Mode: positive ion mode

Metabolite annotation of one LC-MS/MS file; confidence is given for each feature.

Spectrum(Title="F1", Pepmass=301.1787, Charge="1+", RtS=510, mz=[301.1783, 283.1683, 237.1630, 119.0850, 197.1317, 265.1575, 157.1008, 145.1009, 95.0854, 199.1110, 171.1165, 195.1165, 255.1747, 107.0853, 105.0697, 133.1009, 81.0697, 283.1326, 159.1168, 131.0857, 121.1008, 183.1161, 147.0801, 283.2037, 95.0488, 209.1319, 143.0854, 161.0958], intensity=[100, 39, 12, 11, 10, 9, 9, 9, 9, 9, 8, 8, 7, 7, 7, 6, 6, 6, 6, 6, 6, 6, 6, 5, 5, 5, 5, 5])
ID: Level 3: related to the [M+H-H2O]+ ion of Corticosterone, CC12CCC(=O)C=C1CCC1C2C(O)CC2(C)C(C(=O)CO)CCC12, with -C2H4 (-28.0313 Da). 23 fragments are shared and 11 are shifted. Ion formula C19H25O3+. Treat the relationship as a lead only.
Assigned peaks: 301.1783 = C19H25O3+ (precursor); 283.1683 = C19H23O2+ (H2O lost); 265.1575 = C19H21O+ (2 H2O lost); 209.1319 = C16H17+ (C3H8O3 lost); 199.1110 = C14H15O+; 197.1317 = C15H17+; 195.1165 = C15H15+; 183.1161 = C14H15+; 171.1165 = C13H15+; 161.0958 = C11H13O+; 159.1168 = C12H15+; 157.1008 = C12H13+; 147.0801 = C10H11O+; 143.0854 = C11H11+; 131.0857 = C10H11+; 119.0850 = C9H11+; 107.0853 = C8H11+; 105.0697 = C8H9+; 95.0854 = C7H11+; 95.0488 = C6H7O+; 81.0697 = C6H9+

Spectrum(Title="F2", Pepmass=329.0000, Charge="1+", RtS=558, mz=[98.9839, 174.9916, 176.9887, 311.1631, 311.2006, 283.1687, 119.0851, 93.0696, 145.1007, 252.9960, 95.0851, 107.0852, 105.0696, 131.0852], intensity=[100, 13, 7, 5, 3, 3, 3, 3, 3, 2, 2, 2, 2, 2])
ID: Unknown.
